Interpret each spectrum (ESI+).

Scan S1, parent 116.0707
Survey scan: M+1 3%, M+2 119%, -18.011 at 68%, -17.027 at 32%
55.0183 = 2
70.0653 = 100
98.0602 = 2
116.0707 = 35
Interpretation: The ion is C5H10NO2+. Class: Carboxylic acids and derivatives. Possibly formed in the source. Retention time: 2.7 min. CE 30.
Peaks:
70.0653 C4H8N+ (CH2O2 lost)
116.0707 C5H10NO2+ (precursor)

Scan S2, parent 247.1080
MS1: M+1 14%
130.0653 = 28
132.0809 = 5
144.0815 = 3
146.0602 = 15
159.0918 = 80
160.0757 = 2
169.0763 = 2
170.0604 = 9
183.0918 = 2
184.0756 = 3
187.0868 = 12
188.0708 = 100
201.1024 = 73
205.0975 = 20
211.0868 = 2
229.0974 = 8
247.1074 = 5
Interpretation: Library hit: N-Acetyltryptophan; C13H14N2O3; [M+H]+; CC(O)=NC(Cc1c[nH]c2ccccc12)C(=O)O. Class: Organic acids and derivatives > Carboxylic acids and derivatives. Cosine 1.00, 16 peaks. Retention time: 2.7 min. CE 30.
Peaks:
130.0653 C9H8N+ indolylmethyl (quinolinium)
132.0809 C9H10N+ (*Cc1c[nH]c2ccccc12)
144.0815 C10H10N+
146.0602 C9H8NO+
159.0918 C10H11N2+ tryptophan immonium
160.0757 C10H10NO+ (C3H5NO2 lost)
169.0763 C11H9N2+ (C2H6O3 lost)
170.0604 C11H8NO+ (C2H7NO2 lost)
183.0918 C12H11N2+ (CH2O2 + H2O lost)
184.0756 C12H10NO+ (CH5NO2 lost)
187.0868 C11H11N2O+ (C2H4O2 lost)
188.0708 C11H10NO2+ (*C(Cc1c[nH]c2ccccc12)C(=O)O)
201.1024 C12H13N2O+ (CH2O2 lost)
205.0975 C11H13N2O2+ (C2H2O lost)
211.0868 C13H11N2O+ (2 H2O lost)
229.0974 C13H13N2O2+ (H2O lost)
247.1074 C13H15N2O3+ (precursor)

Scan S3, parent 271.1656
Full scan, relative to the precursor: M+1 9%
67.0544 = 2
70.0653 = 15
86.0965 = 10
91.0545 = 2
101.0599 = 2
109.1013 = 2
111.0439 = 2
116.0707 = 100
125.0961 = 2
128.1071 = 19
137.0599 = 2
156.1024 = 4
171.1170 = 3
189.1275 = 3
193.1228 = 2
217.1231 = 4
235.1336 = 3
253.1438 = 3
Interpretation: C13H23N2O4+; most likely C13H22N2O4 as [M+H]+. No structure assigned. Class: Carboxylic acids and derivatives. Retention time: 2.7 min. CE 30.
Peaks:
70.0653 C4H8N+
86.0965 C5H12N+
116.0707 C5H10NO2+
128.1071 C7H14NO+
Structure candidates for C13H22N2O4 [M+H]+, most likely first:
10% CC(=O)NC(CC(C)C)C(=O)N1CCCC1C(=O)O
7% CCC(C)C(NC(C)=O)C(=O)N1CCCC1C(=O)O (in silico)
83% something else

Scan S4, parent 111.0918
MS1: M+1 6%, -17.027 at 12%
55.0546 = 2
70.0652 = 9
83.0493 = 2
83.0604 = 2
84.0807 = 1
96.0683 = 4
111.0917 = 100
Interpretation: The ion is C6H11N2+. Retention time: 2.7 min. CE 30.
Peaks:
55.0546 C4H7+ (C2H4N2 lost)
70.0652 C4H8N+ (C2H3N lost)
83.0604 C4H7N2+ (C2H4 lost)
84.0807 C5H10N+ (HCN lost)
111.0917 C6H11N2+ (precursor)

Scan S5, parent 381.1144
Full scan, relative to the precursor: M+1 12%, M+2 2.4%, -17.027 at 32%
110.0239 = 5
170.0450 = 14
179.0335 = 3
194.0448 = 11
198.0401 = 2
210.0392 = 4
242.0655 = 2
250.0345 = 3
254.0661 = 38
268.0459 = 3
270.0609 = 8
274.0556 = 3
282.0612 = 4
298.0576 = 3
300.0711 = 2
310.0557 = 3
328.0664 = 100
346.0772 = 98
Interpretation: Ion formula probably C13H21N2O11+. Retention time: 2.7 min. CE 30.
Peaks:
110.0239 C5H4NO2+
170.0450 C7H8NO4+
194.0448 C9H8NO4+
254.0661 C11H12NO6+
270.0609 C11H12NO7+
328.0664 C13H14NO9+ (2 H2O + NH3 lost)
346.0772 C13H16NO10+ (H2O + NH3 lost)

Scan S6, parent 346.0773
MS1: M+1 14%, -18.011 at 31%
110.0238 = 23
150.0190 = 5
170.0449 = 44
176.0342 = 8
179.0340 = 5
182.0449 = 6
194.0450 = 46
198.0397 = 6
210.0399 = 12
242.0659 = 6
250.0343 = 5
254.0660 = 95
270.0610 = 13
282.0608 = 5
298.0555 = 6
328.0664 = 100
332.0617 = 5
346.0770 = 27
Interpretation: The ion is C13H16NO10+. Retention time: 2.7 min. CE 30.
Peaks:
110.0238 C5H4NO2+
150.0190 C7H4NO3+
170.0449 C7H8NO4+
176.0342 C9H6NO3+
179.0340 C9H7O4+
182.0449 C8H8NO4+
194.0450 C9H8NO4+
198.0397 C8H8NO5+
210.0399 C9H8NO5+
242.0659 C10H12NO6+
250.0343 C11H8NO6+ (C2H8O4 lost)
254.0660 C11H12NO6+ (C2H4O4 lost)
270.0610 C11H12NO7+ (C2H4O3 lost)
282.0608 C12H12NO7+ (CH2O2 + H2O lost)
298.0555 C12H12NO8+ (CH4O2 lost)
328.0664 C13H14NO9+ (H2O lost)
332.0617 C12H14NO10+ (CH2 lost)
346.0770 C13H16NO10+ (precursor)

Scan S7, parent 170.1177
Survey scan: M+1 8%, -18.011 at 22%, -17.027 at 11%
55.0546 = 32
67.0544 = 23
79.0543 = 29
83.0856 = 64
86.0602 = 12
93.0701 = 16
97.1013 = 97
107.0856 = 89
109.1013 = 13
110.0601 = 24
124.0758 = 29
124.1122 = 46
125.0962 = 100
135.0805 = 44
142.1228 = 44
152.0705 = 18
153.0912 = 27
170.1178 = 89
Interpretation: The ion is C9H16NO2+. Retention time: 2.7 min. CE 30.
Peaks:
55.0546 C4H7+
67.0544 C5H7+
79.0543 C6H7+ (C3H9NO2 lost)
83.0856 C6H11+ (C3H5NO2 lost)
86.0602 C4H8NO+ (C5H8O lost)
93.0701 C7H9+ (C2H7NO2 lost)
97.1013 C7H13+ (C2H3NO2 lost)
107.0856 C8H11+ (CH5NO2 lost)
109.1013 C8H13+ (CH3NO2 lost)
110.0601 C6H8NO+ (C3H8O lost)
124.0758 C7H10NO+ (C2H6O lost)
124.1122 C8H14N+ (CH2O2 lost)
125.0962 C8H13O+ (CH3NO lost)
135.0805 C9H11O+ (H2O + NH3 lost)
142.1228 C8H16NO+ (CO lost)
153.0912 C9H13O2+ (NH3 lost)
170.1178 C9H16NO2+ (precursor)

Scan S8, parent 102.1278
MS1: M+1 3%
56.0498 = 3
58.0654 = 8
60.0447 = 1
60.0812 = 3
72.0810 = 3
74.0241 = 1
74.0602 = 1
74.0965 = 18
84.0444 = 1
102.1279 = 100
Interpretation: C6H16N+; most likely C6H15N as [M+H]+. No structure assigned. Class: Organonitrogen compounds. Retention time: 2.7 min. CE 30.
Peaks:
58.0654 C3H8N+ (C3H8 lost)
60.0812 C3H10N+ (C3H6 lost)
72.0810 C4H10N+ (C2H6 lost)
74.0965 C4H12N+ (C2H4 lost)
102.1279 C6H16N+ (precursor)
Structure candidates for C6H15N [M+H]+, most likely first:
45% Triethylamine, CCN(CC)CC
55% something else

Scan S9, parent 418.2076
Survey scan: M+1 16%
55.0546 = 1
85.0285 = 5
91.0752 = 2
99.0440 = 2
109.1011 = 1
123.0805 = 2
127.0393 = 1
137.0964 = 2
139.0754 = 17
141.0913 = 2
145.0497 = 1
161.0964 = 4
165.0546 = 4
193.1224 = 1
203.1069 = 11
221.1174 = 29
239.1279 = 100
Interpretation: C19H32NO9+; most likely C19H28O9 as [M+NH4]+. No structure assigned. Retention time: 2.7 min. CE 30.
Peaks:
85.0285 C4H5O2+
139.0754 C8H11O2+
203.1069 C13H15O2+
221.1174 C13H17O3+
239.1279 C13H19O4+
Structure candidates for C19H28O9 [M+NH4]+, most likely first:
21% CC(=O)C=CC12OC1(C)C(=O)C(OC1OC(CO)C(O)C(O)C1O)CC2(C)C
8% Hexose +, CC1=CC(=O)CC(C)(C)C1(O)C=CC(=O)COC1OC(CO)C(O)C(O)C1O
6% CC(=O)C=CC12OC1(C)C(OC1OC(CO)C(O)C(O)C1O)C(=O)CC2(C)C (in silico)
65% something else

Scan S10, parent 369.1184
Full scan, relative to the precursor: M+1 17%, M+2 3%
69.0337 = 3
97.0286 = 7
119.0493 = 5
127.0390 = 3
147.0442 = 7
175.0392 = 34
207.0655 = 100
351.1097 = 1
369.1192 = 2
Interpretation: The ion is C17H21O9+. Class: Cinnamic acids and derivatives. Retention time: 2.7 min. CE 30.
Peaks:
97.0286 C5H5O2+
119.0493 C8H7O+
147.0442 C9H7O2+
175.0392 C10H7O3+
207.0655 C11H11O4+
369.1192 C17H21O9+ (precursor)

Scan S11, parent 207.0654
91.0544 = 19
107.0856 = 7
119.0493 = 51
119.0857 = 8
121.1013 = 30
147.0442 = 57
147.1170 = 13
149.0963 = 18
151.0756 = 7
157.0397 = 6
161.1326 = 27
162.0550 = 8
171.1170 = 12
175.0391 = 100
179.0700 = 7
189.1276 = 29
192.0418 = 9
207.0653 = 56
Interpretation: The ion is C11H11O4+. Class: Cinnamic acids and derivatives. Retention time: 2.7 min. CE 30.
Peaks:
91.0544 C7H7+
107.0856 C8H11+ (C3O4 lost)
119.0493 C8H7O+ (C3H4O3 lost)
119.0857 C9H11+ (C2O4 lost)
147.0442 C9H7O2+ (C2H4O2 lost)
151.0756 C9H11O2+ (C2O2 lost)
175.0391 C10H7O3+ (CH4O lost)
179.0700 C10H11O3+ (CO lost)
207.0653 C11H11O4+ (precursor)

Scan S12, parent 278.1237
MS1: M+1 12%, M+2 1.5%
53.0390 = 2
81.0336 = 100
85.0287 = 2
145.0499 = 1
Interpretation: C11H20NO7+; most likely C11H16O7 as [M+NH4]+. No structure assigned. Class: Organooxygen compounds. Retention time: 2.8 min. CE 30.
Peaks:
81.0336 C5H5O+
Structure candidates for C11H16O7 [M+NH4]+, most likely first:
19% 2-(furan-2-ylmethoxy)-6-(hydroxymethyl)oxane-3,4,5-triol, OCC1OC(OCc2ccco2)C(O)C(O)C1O (in silico)
6% beta-Furfuryl-beta-glucoside, OCC1OC(OCc2ccoc2)C(O)C(O)C1O
75% something else

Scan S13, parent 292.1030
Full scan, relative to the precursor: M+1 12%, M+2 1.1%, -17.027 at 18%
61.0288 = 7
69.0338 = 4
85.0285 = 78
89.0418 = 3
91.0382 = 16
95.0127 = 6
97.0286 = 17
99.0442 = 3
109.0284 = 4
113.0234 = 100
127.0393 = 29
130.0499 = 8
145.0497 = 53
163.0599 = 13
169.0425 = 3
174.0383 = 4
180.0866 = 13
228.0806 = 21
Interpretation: C11H18NO8+; most likely C11H14O8 as [M+NH4]+. No structure assigned. Class: Organooxygen compounds. Retention time: 2.8 min. CE 30.
Peaks:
61.0288 C2H5O2+
85.0285 C4H5O2+
91.0382 C3H7O3+
95.0127 C5H3O2+
97.0286 C5H5O2+
113.0234 C5H5O3+
127.0393 C6H7O3+
145.0497 C6H9O4+
163.0599 C6H11O5+
180.0866 C6H14NO5+
Structure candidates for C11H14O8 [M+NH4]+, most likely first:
14% O=C(OC1OC(CO)C(O)C(O)C1O)c1ccco1 (in silico)
11% Erigeroside, O=c1ccocc1OC1OC(CO)C(O)C(O)C1O
75% something else

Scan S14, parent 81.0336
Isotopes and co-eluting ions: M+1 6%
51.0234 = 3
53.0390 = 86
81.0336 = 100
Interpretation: The ion is C5H5O+. Retention time: 2.8 min. CE 30.
Peaks:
53.0390 C4H5+ (CO lost)
81.0336 C5H5O+ (precursor)

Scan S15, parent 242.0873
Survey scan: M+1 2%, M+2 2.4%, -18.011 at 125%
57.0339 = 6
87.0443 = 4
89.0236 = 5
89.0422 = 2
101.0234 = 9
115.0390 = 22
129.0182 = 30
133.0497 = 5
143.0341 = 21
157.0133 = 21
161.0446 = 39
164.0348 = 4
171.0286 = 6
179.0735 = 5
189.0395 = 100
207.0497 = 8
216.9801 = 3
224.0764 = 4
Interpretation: C7H16NO8+; most likely C7H12O8 as [M+NH4]+. No structure assigned. Retention time: 2.8 min. CE 30.
Peaks:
57.0339 C3H5O+
87.0443 C4H7O2+
89.0236 C3H5O3+
101.0234 C4H5O3+
115.0390 C5H7O3+
129.0182 C5H5O4+
133.0497 C5H9O4+
143.0341 C6H7O4+ (CH9NO4 lost)
157.0133 C6H5O5+ (CH11NO3 lost)
161.0446 C6H9O5+ (CH7NO3 lost)
171.0286 C7H7O5+ (H9NO3 lost)
189.0395 C7H9O6+ (2 H2O + NH3 lost)
207.0497 C7H11O7+ (H2O + NH3 lost)
Structure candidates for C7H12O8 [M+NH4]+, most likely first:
7% 2,3,5-trihydroxy-4-methoxyhexanedioic acid, COC(C(O)C(=O)O)C(O)C(O)C(=O)O
4% 3,4,5,6-tetrahydroxy-4-methoxyoxane-2-carboxylic acid, COC1(O)C(O)C(O)OC(C(=O)O)C1O
4% 3,4,5,6-tetrahydroxy-3-methoxyoxane-2-carboxylic acid, COC1(O)C(C(=O)O)OC(O)C(O)C1O
3% 2,3,4-trihydroxy-5-methoxyhexanedioic acid, COC(C(=O)O)C(O)C(O)C(O)C(=O)O (in silico)
82% something else

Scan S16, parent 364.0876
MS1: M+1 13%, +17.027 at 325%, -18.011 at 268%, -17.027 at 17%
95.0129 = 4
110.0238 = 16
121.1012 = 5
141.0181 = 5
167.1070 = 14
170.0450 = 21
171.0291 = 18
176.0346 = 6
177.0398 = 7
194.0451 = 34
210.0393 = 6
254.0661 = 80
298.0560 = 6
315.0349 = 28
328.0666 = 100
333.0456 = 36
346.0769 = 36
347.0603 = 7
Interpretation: Ion formula probably C13H18NO11+. Retention time: 2.8 min. CE 30.
Peaks:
95.0129 C5H3O2+
110.0238 C5H4NO2+
121.1012 C9H13+
141.0181 C6H5O4+
167.1070 C10H15O2+
170.0450 C7H8NO4+
171.0291 C7H7O5+
176.0346 C9H6NO3+
177.0398 C6H9O6+
194.0451 C9H8NO4+
210.0393 C9H8NO5+
254.0661 C11H12NO6+
298.0560 C12H12NO8+ (CH6O3 lost)
315.0349 C12H11O10+ (CH7NO lost)
328.0666 C13H14NO9+ (2 H2O lost)
333.0456 C12H13O11+ (CH5N lost)
346.0769 C13H16NO10+ (H2O lost)
347.0603 C13H15O11+ (NH3 lost)

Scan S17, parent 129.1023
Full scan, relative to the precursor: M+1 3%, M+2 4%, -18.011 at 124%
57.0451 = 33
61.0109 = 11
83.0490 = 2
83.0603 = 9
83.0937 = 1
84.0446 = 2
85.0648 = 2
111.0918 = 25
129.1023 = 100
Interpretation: The ion is C6H13N2O+. Retention time: 2.8 min. CE 30.
Peaks:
57.0451 C2H5N2+ (C4H8O lost)
83.0490 C5H7O+ (CH6N2 lost)
83.0603 C4H7N2+ (C2H6O lost)
84.0446 C4H6NO+ (C2H7N lost)
111.0918 C6H11N2+ (H2O lost)
129.1023 C6H13N2O+ (precursor)

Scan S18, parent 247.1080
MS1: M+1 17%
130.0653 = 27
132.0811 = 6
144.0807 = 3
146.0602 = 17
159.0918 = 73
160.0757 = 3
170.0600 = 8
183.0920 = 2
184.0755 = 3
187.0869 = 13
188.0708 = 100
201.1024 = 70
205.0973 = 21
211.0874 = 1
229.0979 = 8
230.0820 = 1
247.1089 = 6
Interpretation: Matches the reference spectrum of N-Acetyltryptophan. Formula C13H14N2O3, ion [M+H]+, structure CC(O)=NC(Cc1c[nH]c2ccccc12)C(=O)O. (Organic acids and derivatives / Carboxylic acids and derivatives). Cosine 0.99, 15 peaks. Retention time: 2.8 min. CE 30.
Peaks:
130.0653 C9H8N+ indolylmethyl (quinolinium)
132.0811 C9H10N+ (*Cc1c[nH]c2ccccc12)
144.0807 C10H10N+
146.0602 C9H8NO+
159.0918 C10H11N2+ tryptophan immonium
160.0757 C10H10NO+ (C3H5NO2 lost)
170.0600 C11H8NO+ (C2H7NO2 lost)
183.0920 C12H11N2+ (CH2O2 + H2O lost)
184.0755 C12H10NO+ (CH5NO2 lost)
187.0869 C11H11N2O+ (C2H4O2 lost)
188.0708 C11H10NO2+ (*C(Cc1c[nH]c2ccccc12)C(=O)O)
201.1024 C12H13N2O+ (CH2O2 lost)
205.0973 C11H13N2O2+ (C2H2O lost)
211.0874 C13H11N2O+ (2 H2O lost)
229.0979 C13H13N2O2+ (H2O lost)
230.0820 C13H12NO3+ (NH3 lost)
247.1089 C13H15N2O3+ (precursor)

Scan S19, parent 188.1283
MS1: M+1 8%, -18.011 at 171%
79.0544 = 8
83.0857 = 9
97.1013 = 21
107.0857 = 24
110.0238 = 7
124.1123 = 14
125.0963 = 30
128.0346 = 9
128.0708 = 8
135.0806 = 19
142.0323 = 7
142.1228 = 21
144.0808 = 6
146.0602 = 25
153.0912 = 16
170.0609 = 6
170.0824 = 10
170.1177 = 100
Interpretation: C9H18NO3+; most likely C9H17NO3 as [M+H]+. No structure assigned. Retention time: 2.8 min. CE 30.
Peaks:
79.0544 C6H7+
83.0857 C6H11+
97.1013 C7H13+ (C2H5NO3 lost)
107.0857 C8H11+ (CH7NO3 lost)
124.1123 C8H14N+ (CH2O2 + H2O lost)
125.0963 C8H13O+ (CH5NO2 lost)
128.0708 C6H10NO2+ (C3H8O lost)
135.0806 C9H11O+ (2 H2O + NH3 lost)
142.1228 C8H16NO+ (CH2O2 lost)
153.0912 C9H13O2+ (H2O + NH3 lost)
170.1177 C9H16NO2+ (H2O lost)

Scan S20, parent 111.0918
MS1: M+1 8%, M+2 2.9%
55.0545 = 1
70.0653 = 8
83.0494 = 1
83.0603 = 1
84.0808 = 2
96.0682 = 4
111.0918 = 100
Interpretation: The ion is C6H11N2+. Retention time: 2.8 min. CE 30.
Peaks:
55.0545 C4H7+ (C2H4N2 lost)
70.0653 C4H8N+ (C2H3N lost)
83.0603 C4H7N2+ (C2H4 lost)
84.0808 C5H10N+ (HCN lost)
111.0918 C6H11N2+ (precursor)

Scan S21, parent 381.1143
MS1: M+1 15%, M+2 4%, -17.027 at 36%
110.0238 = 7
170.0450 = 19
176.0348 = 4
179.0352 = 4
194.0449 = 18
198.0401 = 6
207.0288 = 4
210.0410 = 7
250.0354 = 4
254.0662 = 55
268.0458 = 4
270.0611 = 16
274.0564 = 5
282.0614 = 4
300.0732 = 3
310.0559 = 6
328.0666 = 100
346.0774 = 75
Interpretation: C13H21N2O11+; most likely C13H17NO11 as [M+NH4]+. No structure assigned. Retention time: 2.8 min. CE 30.
Peaks:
110.0238 C5H4NO2+
170.0450 C7H8NO4+
194.0449 C9H8NO4+
198.0401 C8H8NO5+
207.0288 C10H7O5+
254.0662 C11H12NO6+
268.0458 C11H10NO7+
270.0611 C11H12NO7+
274.0564 C10H12NO8+
282.0614 C12H12NO7+ (CH9NO4 lost)
310.0559 C13H12NO8+ (H9NO3 lost)
328.0666 C13H14NO9+ (2 H2O + NH3 lost)
346.0774 C13H16NO10+ (H2O + NH3 lost)

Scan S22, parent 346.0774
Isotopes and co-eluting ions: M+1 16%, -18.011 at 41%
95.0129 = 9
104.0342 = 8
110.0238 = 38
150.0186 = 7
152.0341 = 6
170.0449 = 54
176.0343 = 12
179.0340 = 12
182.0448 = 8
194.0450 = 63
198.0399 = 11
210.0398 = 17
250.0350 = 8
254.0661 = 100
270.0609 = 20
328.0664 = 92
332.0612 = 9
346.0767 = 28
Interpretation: The ion is C13H16NO10+. Retention time: 2.8 min. CE 30.
Peaks:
95.0129 C5H3O2+
104.0342 C3H6NO3+
110.0238 C5H4NO2+
150.0186 C7H4NO3+
152.0341 C7H6NO3+
170.0449 C7H8NO4+
176.0343 C9H6NO3+
179.0340 C9H7O4+
182.0448 C8H8NO4+
194.0450 C9H8NO4+
198.0399 C8H8NO5+
210.0398 C9H8NO5+
250.0350 C11H8NO6+ (C2H8O4 lost)
254.0661 C11H12NO6+ (C2H4O4 lost)
270.0609 C11H12NO7+ (C2H4O3 lost)
328.0664 C13H14NO9+ (H2O lost)
332.0612 C12H14NO10+ (CH2 lost)
346.0767 C13H16NO10+ (precursor)

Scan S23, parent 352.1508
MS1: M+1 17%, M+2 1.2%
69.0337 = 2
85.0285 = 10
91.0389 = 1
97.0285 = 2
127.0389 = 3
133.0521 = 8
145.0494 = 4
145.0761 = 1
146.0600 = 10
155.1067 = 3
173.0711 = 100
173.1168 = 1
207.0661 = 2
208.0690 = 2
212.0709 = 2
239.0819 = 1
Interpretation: C16H22N3O6+; most likely C16H18N2O6 as [M+NH4]+. No structure assigned. Retention time: 2.8 min. CE 30.
Peaks:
85.0285 C4H5O2+
146.0600 C9H8NO+
173.0711 C10H9N2O+
Structure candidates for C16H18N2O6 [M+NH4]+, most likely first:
23% Cappariloside A, N#CCc1c[nH]c2cccc(OC3OC(CO)C(O)C(O)C3O)c12
8% N#CCc1c[nH]c2cc(OC3OC(CO)C(O)C(O)C3O)ccc12
69% something else

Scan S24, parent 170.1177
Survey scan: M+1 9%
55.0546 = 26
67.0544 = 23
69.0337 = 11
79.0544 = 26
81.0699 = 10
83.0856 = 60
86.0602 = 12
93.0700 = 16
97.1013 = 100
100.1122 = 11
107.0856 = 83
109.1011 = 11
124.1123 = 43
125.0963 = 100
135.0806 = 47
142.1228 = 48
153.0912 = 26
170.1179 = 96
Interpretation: The ion is C9H16NO2+. Retention time: 2.8 min. CE 30.
Peaks:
55.0546 C4H7+
67.0544 C5H7+
69.0337 C4H5O+
79.0544 C6H7+ (C3H9NO2 lost)
81.0699 C6H9+ (C3H7NO2 lost)
83.0856 C6H11+ (C3H5NO2 lost)
86.0602 C4H8NO+ (C5H8O lost)
93.0700 C7H9+ (C2H7NO2 lost)
97.1013 C7H13+ (C2H3NO2 lost)
100.1122 C6H14N+ (C3H2O2 lost)
107.0856 C8H11+ (CH5NO2 lost)
109.1011 C8H13+ (CH3NO2 lost)
124.1123 C8H14N+ (CH2O2 lost)
125.0963 C8H13O+ (CH3NO lost)
135.0806 C9H11O+ (H2O + NH3 lost)
142.1228 C8H16NO+ (CO lost)
153.0912 C9H13O2+ (NH3 lost)
170.1179 C9H16NO2+ (precursor)

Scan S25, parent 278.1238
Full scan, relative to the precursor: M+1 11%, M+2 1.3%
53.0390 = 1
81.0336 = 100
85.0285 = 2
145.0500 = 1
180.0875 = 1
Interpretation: C11H20NO7+; most likely C11H16O7 as [M+NH4]+. No structure assigned. Class: Organooxygen compounds. Retention time: 2.8 min. CE 30.
Peaks:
81.0336 C5H5O+
Structure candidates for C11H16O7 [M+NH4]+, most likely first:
19% 2-(furan-2-ylmethoxy)-6-(hydroxymethyl)oxane-3,4,5-triol, OCC1OC(OCc2ccco2)C(O)C(O)C1O (in silico)
6% beta-Furfuryl-beta-glucoside, OCC1OC(OCc2ccoc2)C(O)C(O)C1O
75% something else

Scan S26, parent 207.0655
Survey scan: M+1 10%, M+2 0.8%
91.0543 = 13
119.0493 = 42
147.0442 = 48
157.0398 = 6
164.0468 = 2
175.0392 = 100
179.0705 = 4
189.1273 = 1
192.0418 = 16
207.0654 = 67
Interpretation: The ion is C11H11O4+. Class: Cinnamic acids and derivatives. Possibly formed in the source. Retention time: 2.8 min. CE 30.
Peaks:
91.0543 C7H7+
119.0493 C8H7O+ (C3H4O3 lost)
147.0442 C9H7O2+ (C2H4O2 lost)
175.0392 C10H7O3+ (CH4O lost)
179.0705 C10H11O3+ (CO lost)
192.0418 C10H8O4+•
207.0654 C11H11O4+ (precursor)

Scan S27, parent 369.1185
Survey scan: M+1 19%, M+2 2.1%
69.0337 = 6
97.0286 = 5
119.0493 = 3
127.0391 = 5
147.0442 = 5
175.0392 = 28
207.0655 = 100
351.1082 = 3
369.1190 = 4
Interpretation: The ion is C17H21O9+. Class: Cinnamic acids and derivatives. Retention time: 2.8 min. CE 30.
Peaks:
69.0337 C4H5O+
97.0286 C5H5O2+
127.0391 C6H7O3+
147.0442 C9H7O2+
175.0392 C10H7O3+
207.0655 C11H11O4+
369.1190 C17H21O9+ (precursor)

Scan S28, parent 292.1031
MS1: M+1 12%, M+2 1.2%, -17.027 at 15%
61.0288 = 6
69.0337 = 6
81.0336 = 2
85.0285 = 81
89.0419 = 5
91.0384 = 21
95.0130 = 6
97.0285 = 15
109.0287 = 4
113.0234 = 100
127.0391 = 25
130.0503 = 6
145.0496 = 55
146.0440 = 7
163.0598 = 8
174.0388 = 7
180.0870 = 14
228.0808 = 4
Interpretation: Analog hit: Arbutin | OCC1OC(Oc2ccc(O)cc2)C(O)C(O)C1O | [M+NH4]+ | delta +1.9793 | +O -CH2. (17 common, 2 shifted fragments) So [M+NH4]+ of C11H14O8. The scaffold is a hypothesis. Retention time: 2.8 min. CE 30.
Peaks:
61.0288 C2H5O2+
69.0337 C4H5O+
81.0336 C5H5O+
85.0285 C4H5O2+
91.0384 C3H7O3+
97.0285 C5H5O2+
109.0287 C6H5O2+
113.0234 C5H5O3+
127.0391 C6H7O3+
145.0496 C6H9O4+
146.0440 C5H8NO4+
163.0598 C6H11O5+
180.0870 C6H14NO5+

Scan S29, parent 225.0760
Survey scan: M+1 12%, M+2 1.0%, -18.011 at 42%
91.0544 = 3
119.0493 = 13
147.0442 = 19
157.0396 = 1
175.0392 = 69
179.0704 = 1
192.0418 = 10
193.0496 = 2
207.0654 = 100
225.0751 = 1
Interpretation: Neutral formula C11H12O5 ([M+H]+); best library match Sinapic acid, SMILES COc1cc(C=CC(=O)O)cc(OC)c1O. Class: Phenylpropanoids and polyketides / Cinnamic acids and derivatives. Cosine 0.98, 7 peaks. Retention time: 2.8 min. CE 30.
Peaks:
91.0544 C7H7+ benzyl/tropylium
119.0493 C8H7O+
147.0442 C9H7O2+ coumaroyl acylium
175.0392 C10H7O3+ (CH6O2 lost)
179.0704 C10H11O3+ (CH2O2 lost)
192.0418 C10H8O4+•
207.0654 C11H11O4+ (H2O lost)
225.0751 C11H13O5+ (precursor)

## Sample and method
Organism or sample type: Arabidopsis thaliana
Mass spectrometer: Thermo Q Exactive HF hybrid Orbitrap
Material: plant tissue
Method: HILIC amide, positive mode
Project: Arabidopsis Nit1 knockout metabolomics
